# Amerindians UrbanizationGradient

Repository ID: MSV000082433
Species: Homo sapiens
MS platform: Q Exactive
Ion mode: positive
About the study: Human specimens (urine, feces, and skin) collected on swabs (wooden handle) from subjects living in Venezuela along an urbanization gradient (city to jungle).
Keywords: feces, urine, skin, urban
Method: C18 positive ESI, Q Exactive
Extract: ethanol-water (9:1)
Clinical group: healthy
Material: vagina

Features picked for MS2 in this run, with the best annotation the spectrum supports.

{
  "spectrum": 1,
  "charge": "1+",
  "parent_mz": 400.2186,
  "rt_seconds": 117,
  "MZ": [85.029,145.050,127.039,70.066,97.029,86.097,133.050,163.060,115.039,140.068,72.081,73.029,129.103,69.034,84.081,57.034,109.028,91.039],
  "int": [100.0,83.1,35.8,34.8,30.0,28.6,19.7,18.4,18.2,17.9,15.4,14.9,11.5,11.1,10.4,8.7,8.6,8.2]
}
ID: Composition C16H34NO10+; not identified further. Estimated probability 1.00.
Assigned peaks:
  57.034 C3H5O+
  69.034 C4H5O+
  73.029 C3H5O2+
  85.029 C4H5O2+
  91.039 C3H7O3+
  97.029 C5H5O2+
  109.028 C6H5O2+
  115.039 C5H7O3+
  127.039 C6H7O3+
  133.050 C5H9O4+
  145.050 C6H9O4+
  163.060 C6H11O5+

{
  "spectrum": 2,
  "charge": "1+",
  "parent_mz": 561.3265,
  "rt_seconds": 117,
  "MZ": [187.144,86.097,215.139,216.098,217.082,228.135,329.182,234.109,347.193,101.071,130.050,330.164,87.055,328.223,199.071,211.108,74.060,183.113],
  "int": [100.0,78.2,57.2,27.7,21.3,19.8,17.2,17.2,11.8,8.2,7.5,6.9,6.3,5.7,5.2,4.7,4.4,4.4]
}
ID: Likely formula C24H44N6O9 ([M+H]+, ion C24H45N6O9+). Likely class: Carboxylic acids and derivatives. Estimated probability 1.00.
Assigned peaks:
  74.060 C3H8NO+
  86.097 C5H12N+
  87.055 C3H7N2O+
  101.071 C4H9N2O+
  130.050 C5H8NO3+
  183.113 C9H15N2O2+
  187.144 C9H19N2O2+
  199.071 C8H11N2O4+
  211.108 C10H15N2O3+
  215.139 C10H19N2O3+
  216.098 C8H14N3O4+
  228.135 C10H18N3O3+
  234.109 C8H16N3O5+
  328.223 C16H30N3O4+
  347.193 C14H27N4O6+

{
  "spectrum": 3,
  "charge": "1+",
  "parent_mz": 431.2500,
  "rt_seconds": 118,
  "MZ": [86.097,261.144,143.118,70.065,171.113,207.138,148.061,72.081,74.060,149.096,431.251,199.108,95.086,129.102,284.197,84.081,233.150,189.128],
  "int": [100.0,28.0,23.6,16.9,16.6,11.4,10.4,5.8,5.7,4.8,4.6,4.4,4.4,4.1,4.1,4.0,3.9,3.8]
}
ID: Likely formula C19H34N4O7 ([M+H]+, ion C19H35N4O7+). Estimated probability 0.96.
Assigned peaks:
  70.065 C4H8N+
  72.081 C4H10N+
  74.060 C3H8NO+
  84.081 C5H10N+
  86.097 C5H12N+
  95.086 C7H11+
  129.102 C6H13N2O+
  143.118 C7H15N2O+
  148.061 C5H10NO4+
  149.096 C10H13O+
  171.113 C8H15N2O2+
  199.108 C9H15N2O3+
  207.138 C13H19O2+
  261.144 C11H21N2O5+ (loss of C8H14N2O2)
  284.197 C14H26N3O3+ (loss of C5H9NO4)
  431.251 C19H35N4O7+ (precursor)
Ranked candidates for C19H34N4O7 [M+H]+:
  0.08 CCC(C)C(NC(=O)CN)C(=O)NC(C(=O)NC(CCC(=O)O)C(=O)O)C(C)CC (in silico)
  0.04 CCC(C)C(NC(=O)CN)C(=O)NC(CC(C)C)C(=O)NC(CCC(=O)O)C(=O)O (in silico)
  0.04 CC(C)CC(N)C(=O)NCC(=O)NC(CC(C)C)C(=O)NC(CCC(=O)O)C(=O)O
  0.84 none of these

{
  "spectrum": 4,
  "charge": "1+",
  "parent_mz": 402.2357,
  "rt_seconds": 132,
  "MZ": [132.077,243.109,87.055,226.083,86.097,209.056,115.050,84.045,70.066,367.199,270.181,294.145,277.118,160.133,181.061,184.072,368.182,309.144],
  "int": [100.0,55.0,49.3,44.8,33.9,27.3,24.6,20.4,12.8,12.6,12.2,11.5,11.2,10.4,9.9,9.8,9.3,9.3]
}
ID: Likely formula C17H31N5O6 ([M+H]+, ion C17H32N5O6+). Likely class: Polypeptides. Estimated probability 0.97.
Assigned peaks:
  70.066 C4H8N+
  84.045 C4H6NO+
  86.097 C5H12N+
  87.055 C3H7N2O+
  115.050 C4H7N2O2+
  132.077 C4H10N3O2+
  160.133 C8H18NO2+
  181.061 C8H9N2O3+
  184.072 C7H10N3O3+
  209.056 C9H9N2O4+ (loss of C8H23N3O2)
  226.083 C9H12N3O4+ (loss of C8H20N2O2)
  243.109 C9H15N4O4+ (loss of C8H17NO2)
  270.181 C13H24N3O3+ (loss of C4H8N2O3)
  277.118 C14H17N2O4+ (loss of C3H15N3O2)
  294.145 C14H20N3O4+ (loss of C3H12N2O2)
  309.144 C15H21N2O5+ (loss of C2H11N3O)
  367.199 C17H27N4O5+ (loss of H2O + NH3)

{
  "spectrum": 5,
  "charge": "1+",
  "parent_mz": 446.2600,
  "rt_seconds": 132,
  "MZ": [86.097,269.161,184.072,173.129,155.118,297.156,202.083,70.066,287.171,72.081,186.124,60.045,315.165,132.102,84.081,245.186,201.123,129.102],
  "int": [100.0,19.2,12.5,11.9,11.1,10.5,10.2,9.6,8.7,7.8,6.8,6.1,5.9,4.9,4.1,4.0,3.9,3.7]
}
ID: Likely formula C19H35N5O7 ([M+H]+, ion C19H36N5O7+). Likely class: Polypeptides. Estimated probability 0.91.
Assigned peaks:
  60.045 C2H6NO+
  70.066 C4H8N+
  72.081 C4H10N+
  84.081 C5H10N+
  86.097 C5H12N+
  132.102 C6H14NO2+
  155.118 C8H15N2O+
  173.129 C8H17N2O2+
  184.072 C7H10N3O3+
  186.124 C8H16N3O2+
  202.083 C7H12N3O4+
  245.186 C12H25N2O3+
  287.171 C12H23N4O4+ (loss of C7H13NO3)
  297.156 C13H21N4O4+ (loss of C6H15NO3)
  315.165 C13H23N4O5+ (loss of C6H13NO2)

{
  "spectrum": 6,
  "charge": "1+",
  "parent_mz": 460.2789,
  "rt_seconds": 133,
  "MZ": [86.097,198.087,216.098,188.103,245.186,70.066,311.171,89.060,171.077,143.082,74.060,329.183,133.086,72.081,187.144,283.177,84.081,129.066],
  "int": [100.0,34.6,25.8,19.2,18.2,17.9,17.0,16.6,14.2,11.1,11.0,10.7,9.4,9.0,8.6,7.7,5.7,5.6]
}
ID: Likely formula C20H37N5O7 ([M+H]+, ion C20H38N5O7+). Estimated probability 0.98.
Assigned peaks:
  70.066 C4H8N+
  72.081 C4H10N+
  74.060 C3H8NO+
  84.081 C5H10N+
  86.097 C5H12N+
  89.060 C4H9O2+
  129.066 C5H9N2O2+
  143.082 C6H11N2O2+
  171.077 C7H11N2O3+
  187.144 C9H19N2O2+
  188.103 C7H14N3O3+
  198.087 C8H12N3O3+
  216.098 C8H14N3O4+
  245.186 C12H25N2O3+
  311.171 C14H23N4O4+ (loss of C6H15NO3)
  329.183 C14H25N4O5+ (loss of C6H13NO2)

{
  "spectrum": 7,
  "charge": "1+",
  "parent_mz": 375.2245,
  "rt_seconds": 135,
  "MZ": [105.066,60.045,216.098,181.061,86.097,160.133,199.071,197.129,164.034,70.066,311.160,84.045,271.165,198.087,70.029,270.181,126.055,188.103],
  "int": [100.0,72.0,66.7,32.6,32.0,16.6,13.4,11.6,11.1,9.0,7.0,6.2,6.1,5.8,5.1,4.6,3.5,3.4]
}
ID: Likely formula C16H30N4O6 ([M+H]+, ion C16H31N4O6+). Estimated probability 1.00.
Assigned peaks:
  60.045 C2H6NO+
  70.029 C3H4NO+
  70.066 C4H8N+
  84.045 C4H6NO+
  86.097 C5H12N+
  105.066 C3H9N2O2+
  160.133 C8H18NO2+
  164.034 C8H6NO3+
  181.061 C8H9N2O3+ (loss of C8H22N2O3)
  197.129 C10H17N2O2+ (loss of C6H14N2O4)
  198.087 C8H12N3O3+ (loss of C8H19NO3)
  199.071 C8H11N2O4+ (loss of C8H20N2O2)
  216.098 C8H14N3O4+ (loss of C8H17NO2)
  270.181 C13H24N3O3+ (loss of C3H7NO3)
  271.165 C13H23N2O4+ (loss of C3H8N2O2)
  311.160 C15H23N2O5+ (loss of CH8N2O)
Ranked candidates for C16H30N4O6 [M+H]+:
  0.13 CCOC(=O)C(CC(C)C)NC(=O)C(CCC(N)=O)NC(=O)C(N)CO (in silico)
  0.87 none of these

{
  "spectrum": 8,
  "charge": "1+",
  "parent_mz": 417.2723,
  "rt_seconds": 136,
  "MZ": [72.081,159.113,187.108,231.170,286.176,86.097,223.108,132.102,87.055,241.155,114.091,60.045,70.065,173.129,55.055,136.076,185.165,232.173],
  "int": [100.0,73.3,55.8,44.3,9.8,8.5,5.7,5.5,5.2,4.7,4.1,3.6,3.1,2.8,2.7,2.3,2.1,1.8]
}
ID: Likely formula C19H36N4O6 ([M+H]+, ion C19H37N4O6+). Estimated probability 0.99.
Assigned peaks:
  72.081 C4H10N+
  86.097 C5H12N+
  87.055 C3H7N2O+
  114.091 C6H12NO+
  132.102 C6H14NO2+
  159.113 C7H15N2O2+
  187.108 C8H15N2O3+
  223.108 C11H15N2O3+ (loss of C8H22N2O3)
  231.170 C11H23N2O3+ (loss of C8H14N2O3)
  241.155 C12H21N2O3+ (loss of C7H16N2O3)
  286.176 C13H24N3O4+ (loss of C6H13NO2)

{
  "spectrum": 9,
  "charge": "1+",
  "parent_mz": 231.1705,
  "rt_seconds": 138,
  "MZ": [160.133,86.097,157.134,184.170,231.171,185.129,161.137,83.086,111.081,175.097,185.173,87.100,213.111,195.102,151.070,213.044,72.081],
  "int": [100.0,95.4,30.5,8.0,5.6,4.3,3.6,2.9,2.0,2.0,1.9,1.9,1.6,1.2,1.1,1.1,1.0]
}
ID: Likely formula C11H22N2O3 ([M+H]+, ion C11H23N2O3+). Likely class: Carboxylic acids and derivatives. Estimated probability 0.94.
Assigned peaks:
  86.097 C5H12N+ (loss of C6H11NO3)
  157.134 C8H17N2O+ (loss of C3H6O2)
  160.133 C8H18NO2+ (loss of C3H5NO)
  185.129 C9H17N2O2+ (loss of C2H6O)
  231.171 C11H23N2O3+ (precursor)
Ranked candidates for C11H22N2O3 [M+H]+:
  0.17 CCOC(=O)C(CC(C)C)NC(=O)C(C)N
  0.83 none of these

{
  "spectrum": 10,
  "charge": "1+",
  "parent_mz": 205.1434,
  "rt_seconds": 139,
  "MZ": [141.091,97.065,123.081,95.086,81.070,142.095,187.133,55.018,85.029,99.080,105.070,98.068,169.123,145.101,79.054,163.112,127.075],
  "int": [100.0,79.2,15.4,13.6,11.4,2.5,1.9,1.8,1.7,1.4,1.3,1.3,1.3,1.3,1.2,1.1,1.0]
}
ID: Likely formula C10H20O4 ([M+H]+, ion C10H21O4+). Estimated probability 0.99.
Assigned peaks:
  81.070 C6H9+ (loss of C4H12O4)
  95.086 C7H11+ (loss of C3H10O4)
  97.065 C6H9O+ (loss of C4H12O3)
  141.091 C8H13O2+ (loss of C2H8O2)

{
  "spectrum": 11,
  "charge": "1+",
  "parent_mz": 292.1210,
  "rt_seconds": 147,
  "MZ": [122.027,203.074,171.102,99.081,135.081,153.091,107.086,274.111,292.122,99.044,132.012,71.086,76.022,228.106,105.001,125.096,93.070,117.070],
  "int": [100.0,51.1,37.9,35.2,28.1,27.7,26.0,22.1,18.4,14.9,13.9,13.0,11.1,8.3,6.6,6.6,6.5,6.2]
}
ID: Likely formula C12H21NO5S ([M+H]+, ion C12H22NO5S+). Likely class: Carboxylic acids and derivatives. Estimated probability 0.99.
Assigned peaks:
  71.086 C5H11+
  76.022 C2H6NS+
  93.070 C7H9+ (loss of C5H13NO5S)
  99.044 C5H7O2+ (loss of C7H15NO3S)
  99.081 C6H11O+ (loss of C6H11NO4S)
  105.001 C3H5O2S+ (loss of C9H17NO3)
  107.086 C8H11+ (loss of C4H11NO5S)
  117.070 C9H9+ (loss of C3H13NO5S)
  122.027 C3H8NO2S+ (loss of C9H14O3)
  132.012 C4H6NO2S+ (loss of C8H16O3)
  135.081 C9H11O+ (loss of C3H11NO4S)
  153.091 C9H13O2+ (loss of C3H9NO3S)
  171.102 C9H15O3+ (loss of C3H7NO2S)
  203.074 C9H15O3S+ (loss of C3H7NO2)
  228.106 C11H18NO2S+ (loss of CH2O2 + H2O)
  274.111 C12H20NO4S+ (loss of H2O)
  292.122 C12H22NO5S+ (precursor)

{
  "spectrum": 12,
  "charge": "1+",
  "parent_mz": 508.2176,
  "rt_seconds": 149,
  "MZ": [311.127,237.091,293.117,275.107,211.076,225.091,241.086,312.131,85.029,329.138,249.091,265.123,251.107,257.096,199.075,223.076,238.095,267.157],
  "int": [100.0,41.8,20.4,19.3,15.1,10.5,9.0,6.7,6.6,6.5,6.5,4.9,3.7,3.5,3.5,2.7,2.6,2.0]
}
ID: Likely formula C25H30O10 ([M+NH4]+, ion C25H34NO10+). Likely class: Diarylheptanoids. Estimated probability 0.99.
Assigned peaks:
  85.029 C4H5O2+
  211.076 C14H11O2+
  225.091 C15H13O2+
  237.091 C16H13O2+
  241.086 C15H13O3+
  249.091 C17H13O2+
  265.123 C18H17O2+
  275.107 C19H15O2+
  311.127 C19H19O4+ (loss of C6H15NO6)
  329.138 C19H21O5+ (loss of C6H13NO5)
